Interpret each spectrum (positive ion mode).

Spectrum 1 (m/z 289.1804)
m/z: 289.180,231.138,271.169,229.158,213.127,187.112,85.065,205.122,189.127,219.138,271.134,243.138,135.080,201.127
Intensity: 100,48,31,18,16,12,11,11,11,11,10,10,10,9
ann: precursor,C15H19O2+ (C3H6O lost),C18H23O2+ (H2O lost),C16H21O+ (C2H4O2 lost),C15H17O+ (C3H8O2 lost),C13H15O+,C5H9O+,C13H17O2+ (C5H8O lost),C13H17O+,C14H19O2+ (C4H6O lost),-,C16H19O2+ (C2H6O lost),C9H11O+,C14H17O+ (C4H8O2 lost)
Annotation: The ion is C18H25O3+. (p = 1.00). Observed at 6.0 min.

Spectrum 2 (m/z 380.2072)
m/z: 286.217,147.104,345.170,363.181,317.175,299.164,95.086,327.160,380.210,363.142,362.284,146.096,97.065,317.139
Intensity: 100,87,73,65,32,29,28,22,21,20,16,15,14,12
ann: -,-,C20H25O5+ (H2O + NH3 lost),C20H27O6+ (NH3 lost),C19H25O4+ (CH5NO2 lost),C19H23O3+ (CH7NO3 lost),C7H11+,C20H23O4+ (2 H2O + NH3 lost),precursor,-,-,-,C6H9O+,C18H21O5+ (C2H9NO lost)
Annotation: The ion is C20H30NO6+. (p = 1.00). Observed at 6.0 min.

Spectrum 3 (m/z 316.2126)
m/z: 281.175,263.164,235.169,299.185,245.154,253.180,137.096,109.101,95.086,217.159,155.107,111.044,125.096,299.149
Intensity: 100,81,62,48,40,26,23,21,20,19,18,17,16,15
ann: C16H25O4+ (H2O + NH3 lost),C16H23O3+ (2 H2O + NH3 lost),C15H23O2+ (CH7NO3 lost),C16H27O5+ (NH3 lost),C16H21O2+ (H9NO3 lost),C15H25O3+ (CH5NO2 lost),C9H13O+,C8H13+,C7H11+,C15H21O+ (CH9NO4 lost),C9H15O2+,C6H7O2+,C8H13O+,-
Annotation: Ion C16H30NO5+, likely [M+NH4]+ of C16H26O5; structure open. (p = 0.97). Observed at 6.0 min.

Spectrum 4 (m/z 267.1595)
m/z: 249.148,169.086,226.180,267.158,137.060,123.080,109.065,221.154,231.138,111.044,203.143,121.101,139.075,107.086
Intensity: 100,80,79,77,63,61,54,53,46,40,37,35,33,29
ann: C15H21O3+ (H2O lost),C9H13O3+ (C6H10O lost),-,precursor,C8H9O2+,-,C7H9O+,C14H21O2+ (CH2O2 lost),C15H19O2+ (2 H2O lost),C6H7O2+,C14H19O+ (CH2O2 + H2O lost),-,C8H11O2+,C8H11+
Annotation: The ion is C15H23O4+. (p = 1.00). Observed at 6.0 min.

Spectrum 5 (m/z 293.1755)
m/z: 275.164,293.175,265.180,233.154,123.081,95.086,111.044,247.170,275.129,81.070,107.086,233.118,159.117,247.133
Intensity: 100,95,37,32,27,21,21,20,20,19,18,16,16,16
ann: C17H23O3+ (H2O lost),precursor,C16H25O3+ (CO lost),C15H21O2+ (C2H4O2 lost),-,C7H11+,C6H7O2+,C16H23O2+ (CH2O2 lost),-,C6H9+,C8H11+,C14H17O3+ (C3H8O lost),C12H15+,C15H19O3+ (C2H6O lost)
Annotation: The ion is C17H25O4+. (p = 0.99). Observed at 6.2 min.

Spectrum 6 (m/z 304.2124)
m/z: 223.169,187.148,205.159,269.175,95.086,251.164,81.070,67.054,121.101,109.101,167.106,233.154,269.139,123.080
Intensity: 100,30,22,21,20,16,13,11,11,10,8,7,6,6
ann: C14H23O2+ (CH7NO3 lost),C14H19+,C14H21O+ (CH9NO4 lost),C15H25O4+ (H2O + NH3 lost),C7H11+,C15H23O3+ (2 H2O + NH3 lost),C6H9+,C5H7+,-,C8H13+,C10H15O2+,C15H21O2+ (H9NO3 lost),-,-
Annotation: The ion is C15H30NO5+. (p = 1.00). Observed at 6.0 min.

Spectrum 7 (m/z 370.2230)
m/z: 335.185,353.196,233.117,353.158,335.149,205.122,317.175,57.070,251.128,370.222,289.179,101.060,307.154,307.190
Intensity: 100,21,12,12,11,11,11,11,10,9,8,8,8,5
ann: C19H27O5+ (H2O + NH3 lost),C19H29O6+ (NH3 lost),-,-,-,C13H17O2+,C19H25O4+ (2 H2O + NH3 lost),C4H9+,C14H19O4+,precursor,C18H25O3+ (CH7NO3 lost),C5H9O2+,C17H23O5+ (C2H9NO lost),C18H27O4+ (CH5NO2 lost)
Annotation: Ion C19H32NO6+, likely [M+NH4]+ of C19H28O6; structure open. (p = 0.95). Observed at 6.1 min.

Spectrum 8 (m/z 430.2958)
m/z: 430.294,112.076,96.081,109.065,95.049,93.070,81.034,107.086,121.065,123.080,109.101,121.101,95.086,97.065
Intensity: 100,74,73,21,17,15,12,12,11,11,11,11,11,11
ann: precursor,C6H10NO+,C6H10N+,C7H9O+,C6H7O+,C7H9+,C5H5O+,C8H11+,C8H9O+,-,C8H13+,-,C7H11+,C6H9O+
Annotation: The ion is C26H40NO4+. (p = 1.00). Observed at 6.2 min.

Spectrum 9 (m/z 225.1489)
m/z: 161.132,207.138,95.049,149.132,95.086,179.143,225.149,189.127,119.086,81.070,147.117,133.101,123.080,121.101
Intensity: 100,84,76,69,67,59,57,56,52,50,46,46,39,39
ann: C12H17+ (CH2O2 + H2O lost),C13H19O2+ (H2O lost),C6H7O+,C11H17+ (C2H4O3 lost),C7H11+,C12H19O+ (CH2O2 lost),precursor,C13H17O+ (2 H2O lost),C9H11+,C6H9+,C11H15+ (C2H6O3 lost),C10H13+ (C3H8O3 lost),-,-
Annotation: The ion is C13H21O3+. (p = 1.00). Observed at 6.3 min.

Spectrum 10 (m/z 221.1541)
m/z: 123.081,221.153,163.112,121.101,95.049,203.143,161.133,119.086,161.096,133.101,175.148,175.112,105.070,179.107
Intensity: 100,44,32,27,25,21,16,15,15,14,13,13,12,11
ann: -,precursor,C11H15O+ (C3H6O lost),-,C6H7O+,C14H19O+ (H2O lost),C12H17+ (C2H4O2 lost),C9H11+,C11H13O+ (C3H8O lost),C10H13+ (C4H8O2 lost),C13H19+ (CH2O2 lost),C12H15O+ (C2H6O lost),C8H9+,C11H15O2+ (C3H6 lost)
Annotation: The ion is C14H21O2+. (p = 1.00). Observed at 6.1 min.

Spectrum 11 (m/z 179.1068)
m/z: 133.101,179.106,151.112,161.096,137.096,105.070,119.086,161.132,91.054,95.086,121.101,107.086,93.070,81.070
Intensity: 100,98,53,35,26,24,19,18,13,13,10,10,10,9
ann: C10H13+ (CH2O2 lost),precursor,C10H15O+ (CO lost),C11H13O+ (H2O lost),C9H13O+ (C2H2O lost),C8H9+ (C3H6O2 lost),C9H11+ (C2H4O2 lost),-,C7H7+ (C4H8O2 lost),C7H11+ (C4H4O2 lost),-,C8H11+ (C3H4O2 lost),C7H9+ (C4H6O2 lost),C6H9+ (C5H6O2 lost)
Annotation: The ion is C11H15O2+. (p = 1.00). Observed at 6.2 min.

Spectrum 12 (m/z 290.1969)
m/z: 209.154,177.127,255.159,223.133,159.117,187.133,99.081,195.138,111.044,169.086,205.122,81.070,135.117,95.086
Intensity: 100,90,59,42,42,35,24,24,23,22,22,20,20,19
ann: C13H21O2+ (CH7NO3 lost),C12H17O+,C14H23O4+ (H2O + NH3 lost),C13H19O3+ (CH9NO2 lost),C12H15+,C10H19O3+,C6H11O+,C12H19O2+ (C2H9NO3 lost),C6H7O2+,-,C13H17O2+ (CH11NO3 lost),C6H9+,C10H15+,C7H11+
Annotation: Ion C14H28NO5+, likely [M+NH4]+ of C14H24O5; structure open. (p = 0.96). Observed at 6.2 min.

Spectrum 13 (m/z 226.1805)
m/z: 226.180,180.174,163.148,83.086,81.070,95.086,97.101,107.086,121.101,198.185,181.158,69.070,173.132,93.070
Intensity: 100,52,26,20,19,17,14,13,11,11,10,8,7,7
ann: precursor,C12H22N+ (CH2O2 lost),C12H19+ (CH5NO2 lost),C6H11+,C6H9+,C7H11+,C7H13+,C8H11+,-,-,C12H21O+ (CH3NO lost),C5H9+,-,C7H9+
Annotation: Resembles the [M+H-H2O]+ spectrum of FA 13:1;O2 (m/z 227.1642); the precursor differs by +HN -O. Ion formula C13H24NO2+. Likely change: O replaced by NH (such as acid to amide). The link is tentative. Observed at 6.0 min.

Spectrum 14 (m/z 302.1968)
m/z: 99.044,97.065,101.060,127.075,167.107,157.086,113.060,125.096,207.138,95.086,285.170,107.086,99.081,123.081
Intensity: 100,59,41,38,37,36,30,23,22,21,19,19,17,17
ann: C5H7O2+,C6H9O+,C5H9O2+,C7H11O2+,C10H15O2+,C8H13O3+,C6H9O2+,C8H13O+,C13H19O2+ (C2H9NO3 lost),C7H11+,C15H25O5+ (NH3 lost),C8H11+,C6H11O+,-
Annotation: The ion is C15H28NO5+. (p = 0.98). Observed at 6.4 min.

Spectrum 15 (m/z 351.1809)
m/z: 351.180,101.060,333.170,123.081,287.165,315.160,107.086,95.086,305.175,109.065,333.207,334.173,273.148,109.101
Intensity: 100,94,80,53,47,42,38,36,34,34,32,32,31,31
ann: precursor,C5H9O2+,C19H25O5+ (H2O lost),-,C18H23O3+ (CH2O2 + H2O lost),C19H23O4+ (2 H2O lost),C8H11+,C7H11+,C18H25O4+ (CH2O2 lost),C7H9O+,-,-,C17H21O3+ (C2H6O3 lost),C8H13+
Annotation: The ion is C19H27O6+. Another ion of the same compound would help confirm this. (p = 0.95). Observed at 6.2 min.

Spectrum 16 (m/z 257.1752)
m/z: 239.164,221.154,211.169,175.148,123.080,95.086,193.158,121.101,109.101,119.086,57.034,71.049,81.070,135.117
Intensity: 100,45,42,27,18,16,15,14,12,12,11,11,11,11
ann: C14H23O3+ (H2O lost),C14H21O2+ (2 H2O lost),C13H23O2+ (CH2O2 lost),C13H19+ (CH6O4 lost),-,C7H11+,C13H21O+ (CH2O2 + H2O lost),-,C8H13+,C9H11+,C3H5O+,C4H7O+,C6H9+,C10H15+
Annotation: Ion C14H25O4+, likely [M+H]+ of C14H24O4; structure open. (p = 0.89). Observed at 6.3 min.

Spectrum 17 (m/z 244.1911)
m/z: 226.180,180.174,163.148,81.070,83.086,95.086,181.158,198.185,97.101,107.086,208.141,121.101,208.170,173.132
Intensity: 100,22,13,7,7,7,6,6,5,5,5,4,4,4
ann: C13H24NO2+ (H2O lost),C12H22N+ (CH2O2 + H2O lost),C12H19+ (CH7NO3 lost),C6H9+,C6H11+,C7H11+,C12H21O+ (CH5NO2 lost),C12H24NO+ (CH2O2 lost),C7H13+,C8H11+,-,-,C13H22NO+ (2 H2O lost),-
Annotation: Ion C13H26NO3+, likely [M+H]+ of C13H25NO3; structure open. Class: Fatty Acyls. (p = 0.99). Observed at 6.0 min.
Candidates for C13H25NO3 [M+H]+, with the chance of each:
- 13-amino-13-oxotridecanoic acid, NC(=O)CCCCCCCCCCCC(=O)O (in silico) (0.21)
- not listed (0.79)

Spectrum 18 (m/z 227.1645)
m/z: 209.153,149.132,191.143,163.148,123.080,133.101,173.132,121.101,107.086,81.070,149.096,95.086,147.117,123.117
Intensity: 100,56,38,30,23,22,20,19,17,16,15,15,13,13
ann: C13H21O2+ (H2O lost),C11H17+ (C2H6O3 lost),C13H19O+ (2 H2O lost),C12H19+ (CH2O2 + H2O lost),-,C10H13+ (C3H10O3 lost),C13H17+ (3 H2O lost),-,C8H11+,C6H9+,C10H13O+ (C3H10O2 lost),C7H11+,C11H15+ (C2H8O3 lost),C9H15+
Annotation: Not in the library, but it fragments like 7-methylidene-10-oxo-4-propan-2-ylundec-5-enoic acid (C=C(C=CC(CCC(=O)O)C(C)C)CCC(C)=O) offset by -26.0157 = -C2H2. That gives C13H22O3 ([M+H]+). The formula is firmer than the structure. Observed at 6.3 min.

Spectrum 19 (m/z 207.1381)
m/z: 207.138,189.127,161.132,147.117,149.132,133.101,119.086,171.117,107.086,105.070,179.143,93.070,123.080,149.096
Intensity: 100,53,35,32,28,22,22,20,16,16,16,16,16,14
ann: precursor,C13H17O+ (H2O lost),C12H17+ (CH2O2 lost),C11H15+ (C2H4O2 lost),C11H17+ (C2H2O2 lost),C10H13+ (C3H6O2 lost),C9H11+ (C4H8O2 lost),C13H15+ (2 H2O lost),C8H11+,C8H9+,C12H19O+ (CO lost),C7H9+,-,C10H13O+ (C3H6O lost)
Annotation: The ion is C13H19O2+. (p = 1.00). Observed at 6.4 min.

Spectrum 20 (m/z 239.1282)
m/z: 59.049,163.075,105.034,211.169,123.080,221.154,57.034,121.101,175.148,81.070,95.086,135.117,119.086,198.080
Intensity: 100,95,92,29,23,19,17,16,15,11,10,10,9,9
ann: C3H7O+,C10H11O2+ (C3H8O2 lost),C7H5O+,-,-,-,C3H5O+,-,-,C6H9+,C7H11+,C10H15+,C9H11+,-
Annotation: Ion C13H19O4+, likely [M+H]+ of C13H18O4; structure open. (p = 0.91). Observed at 6.4 min.

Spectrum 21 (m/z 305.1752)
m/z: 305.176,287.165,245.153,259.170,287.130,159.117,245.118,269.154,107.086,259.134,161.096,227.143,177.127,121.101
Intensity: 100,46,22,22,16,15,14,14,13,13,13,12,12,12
ann: precursor,C18H23O3+ (H2O lost),C16H21O2+ (C2H4O2 lost),C17H23O2+ (CH2O2 lost),-,C12H15+,C15H17O3+ (C3H8O lost),C18H21O2+ (2 H2O lost),C8H11+,C16H19O3+ (C2H6O lost),C11H13O+,C16H19O+ (C2H6O3 lost),C12H17O+,-
Annotation: The ion is C18H25O4+. (p = 1.00). Observed at 6.4 min.

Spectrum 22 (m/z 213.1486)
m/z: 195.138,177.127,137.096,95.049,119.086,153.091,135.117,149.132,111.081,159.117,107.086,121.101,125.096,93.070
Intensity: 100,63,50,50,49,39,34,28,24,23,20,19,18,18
ann: C12H19O2+ (H2O lost),C12H17O+ (2 H2O lost),C9H13O+ (C3H8O2 lost),C6H7O+,C9H11+ (C3H10O3 lost),C9H13O2+ (C3H8O lost),C10H15+ (C2H6O3 lost),C11H17+ (CH2O2 + H2O lost),C7H11O+,C12H15+ (3 H2O lost),C8H11+,-,C8H13O+ (C4H8O2 lost),C7H9+
Annotation: The ion is C12H21O3+. (p = 1.00). Observed at 6.0 min.

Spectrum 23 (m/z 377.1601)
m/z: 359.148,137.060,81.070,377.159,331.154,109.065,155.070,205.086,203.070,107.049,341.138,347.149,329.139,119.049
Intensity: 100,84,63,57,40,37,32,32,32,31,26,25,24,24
ann: C20H23O6+ (H2O lost),C8H9O2+,C6H9+,precursor,C19H23O5+ (CH2O2 lost),C7H9O+,C8H11O3+,C12H13O3+,C12H11O3+,C7H7O+,C20H21O5+ (2 H2O lost),C19H23O6+ (CH2O lost),C19H21O5+ (CH4O2 lost),C8H7O+
Annotation: The ion is C20H25O7+. (p = 1.00). Observed at 6.0 min.

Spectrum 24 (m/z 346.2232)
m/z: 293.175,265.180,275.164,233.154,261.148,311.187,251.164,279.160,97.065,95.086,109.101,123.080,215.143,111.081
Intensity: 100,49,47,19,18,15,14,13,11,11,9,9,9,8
ann: C17H25O4+ (2 H2O + NH3 lost),C16H25O3+ (CH7NO3 lost),C17H23O3+ (H9NO3 lost),C15H21O2+,C16H21O3+ (CH11NO3 lost),-,C15H23O3+ (C2H9NO3 lost),C16H23O4+ (CH9NO2 lost),C6H9O+,C7H11+,C8H13+,-,C15H19O+,C7H11O+
Annotation: Ion C17H32NO6+, likely [M+NH4]+ of C17H28O6; structure open. (p = 0.98). Observed at 6.2 min.

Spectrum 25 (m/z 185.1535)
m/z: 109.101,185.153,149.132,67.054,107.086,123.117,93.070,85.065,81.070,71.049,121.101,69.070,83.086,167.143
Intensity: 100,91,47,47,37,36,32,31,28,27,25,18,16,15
ann: C8H13+ (C3H8O2 lost),precursor,C11H17+ (2 H2O lost),C5H7+,C8H11+ (C3H10O2 lost),C9H15+ (C2H6O2 lost),C7H9+ (C4H12O2 lost),C5H9O+,C6H9+,C4H7O+,-,C5H9+,C6H11+,C11H19O+ (H2O lost)
Annotation: Ion C11H21O2+, likely [M+H]+ of C11H20O2; structure open. (p = 0.93). Observed at 6.4 min.

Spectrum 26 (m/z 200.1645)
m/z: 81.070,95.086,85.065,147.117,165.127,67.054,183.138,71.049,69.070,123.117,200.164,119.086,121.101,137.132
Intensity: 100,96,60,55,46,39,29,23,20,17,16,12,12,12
ann: C6H9+,C7H11+,C5H9O+,C11H15+ (2 H2O + NH3 lost),C11H17O+ (H2O + NH3 lost),C5H7+,C11H19O2+ (NH3 lost),C4H7O+,C5H9+,C9H15+ (C2H7NO2 lost),precursor,C9H11+ (C2H11NO2 lost),-,C10H17+ (CH5NO2 lost)
Annotation: The ion is C11H22NO2+. (p = 0.96). Observed at 6.3 min.

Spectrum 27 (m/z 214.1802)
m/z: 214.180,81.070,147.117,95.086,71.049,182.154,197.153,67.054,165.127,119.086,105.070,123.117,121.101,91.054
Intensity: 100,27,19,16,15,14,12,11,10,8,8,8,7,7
ann: precursor,C6H9+,C11H15+ (CH9NO2 lost),C7H11+,C4H7O+,C11H20NO+ (CH4O lost),C12H21O2+ (NH3 lost),C5H7+,C11H17O+ (CH7NO lost),C9H11+ (C3H13NO2 lost),C8H9+,C9H15+ (C3H9NO2 lost),-,C7H7+
Annotation: The ion is C12H24NO2+. (p = 1.00). Observed at 6.3 min.

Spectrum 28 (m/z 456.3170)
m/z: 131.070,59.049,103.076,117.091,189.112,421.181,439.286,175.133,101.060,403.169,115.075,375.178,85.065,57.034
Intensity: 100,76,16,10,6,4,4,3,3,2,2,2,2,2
ann: C6H11O3+,C3H7O+,C5H11O2+,C6H13O2+,C9H17O4+,-,-,-,-,-,-,-,-,-
Annotation: Ion C21H46NO9+, likely [M+NH4]+ of C21H42O9; structure open. (p = 0.97). Observed at 6.0 min.
Candidates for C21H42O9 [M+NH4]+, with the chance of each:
- CC(O)COC(C)COC(C)COC(C)COC(C)COC(C)COC(C)C(=O)O (in silico) (0.15)
- CC(O)COC(C)COC(C)COC(C)COC(C)COC(C)COCCC(=O)O (0.05)
- not listed (0.80)

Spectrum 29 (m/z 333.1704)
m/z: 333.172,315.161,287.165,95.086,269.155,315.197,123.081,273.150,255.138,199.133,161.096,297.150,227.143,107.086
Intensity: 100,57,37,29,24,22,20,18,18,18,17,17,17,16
ann: precursor,C19H23O4+ (H2O lost),C18H23O3+ (CH2O2 lost),C7H11+,C18H21O2+ (CH2O2 + H2O lost),-,-,-,C17H19O2+ (C2H6O3 lost),C11H19O3+,C11H13O+,C19H21O3+ (2 H2O lost),C16H19O+,C8H11+
Annotation: The ion is C19H25O5+. Possibly formed in the source. (p = 1.00). Observed at 6.1 min.

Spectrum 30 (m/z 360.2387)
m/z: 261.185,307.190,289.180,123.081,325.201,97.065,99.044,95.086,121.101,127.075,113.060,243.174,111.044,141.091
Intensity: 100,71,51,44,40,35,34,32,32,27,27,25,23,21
ann: C17H25O2+ (CH9NO4 lost),C18H27O4+ (2 H2O + NH3 lost),C18H25O3+ (H9NO3 lost),-,C18H29O5+ (H2O + NH3 lost),C6H9O+,C5H7O2+,C7H11+,-,C7H11O2+,C6H9O2+,C17H23O+,C6H7O2+,C8H13O2+
Annotation: Ion C18H34NO6+, likely [M+NH4]+ of C18H30O6; structure open. (p = 0.99). Observed at 6.1 min.

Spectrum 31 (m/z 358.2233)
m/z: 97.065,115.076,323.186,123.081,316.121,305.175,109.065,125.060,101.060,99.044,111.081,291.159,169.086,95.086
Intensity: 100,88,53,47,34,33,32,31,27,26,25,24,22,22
ann: C6H9O+,C6H11O2+,C18H27O5+ (H2O + NH3 lost),-,-,C18H25O4+ (2 H2O + NH3 lost),C7H9O+,C7H9O2+,C5H9O2+,C5H7O2+,C7H11O+,C17H23O4+ (CH9NO2 lost),C9H13O3+,C7H11+
Annotation: Ion C18H32NO6+, likely [M+NH4]+ of C18H28O6; structure open. (p = 0.91). Observed at 6.3 min.

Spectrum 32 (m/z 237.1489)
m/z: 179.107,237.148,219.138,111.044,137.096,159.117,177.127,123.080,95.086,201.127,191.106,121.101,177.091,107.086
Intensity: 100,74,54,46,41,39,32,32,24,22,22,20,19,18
ann: C11H15O2+ (C3H6O lost),precursor,C14H19O2+ (H2O lost),-,C9H13O+,C12H15+ (C2H6O3 lost),C12H17O+ (C2H4O2 lost),-,C7H11+,C14H17O+ (2 H2O lost),C12H15O2+ (C2H6O lost),-,-,C8H11+
Annotation: Level 3: related to the [M+H-2H2O]+ ion of Dihydroartemisinin, CC1CCC2C(C)C(O)OC3OC4(C)CCC1C32OO4, with -C (-12.0000 Da). Ion formula C14H21O3+. The formula is firmer than the structure. Observed at 6.0 min.

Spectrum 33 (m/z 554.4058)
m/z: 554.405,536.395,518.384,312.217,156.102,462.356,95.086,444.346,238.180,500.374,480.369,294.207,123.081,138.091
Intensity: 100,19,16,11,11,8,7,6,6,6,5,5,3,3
ann: precursor,C31H54NO6+ (H2O lost),C31H52NO5+ (2 H2O lost),C17H30NO4+,C8H14NO2+,C28H48NO4+ (C3H8O3 lost),C7H11+,C28H46NO3+,C14H24NO2+,C31H50NO4+ (3 H2O lost),C28H50NO5+ (C3H6O2 lost),C17H28NO3+,-,C8H12NO+
Annotation: Ion C31H56NO7+, likely [M+H]+ of C31H55NO7; structure open. (p = 0.88). Observed at 6.3 min.

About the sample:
Source given for the study: environmental samples
Mass spectrometer: Q Exactive
Preparation in this study: Seawater (200 L) filtered, acidified, solid phase extracted (PPL), eluted; analysed by LC-MS/MS in positive mode, data-dependent acquisition, Q Exactive.
Extract: solid phase extraction (PPL)
Setting: pier surface seawater
Material: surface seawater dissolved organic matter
Method: positive mode, MS2 DDA, Q Exactive
Project: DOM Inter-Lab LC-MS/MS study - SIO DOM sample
Tags: DOM, LC-MS/MS, Inter-Lab comparison
Accession: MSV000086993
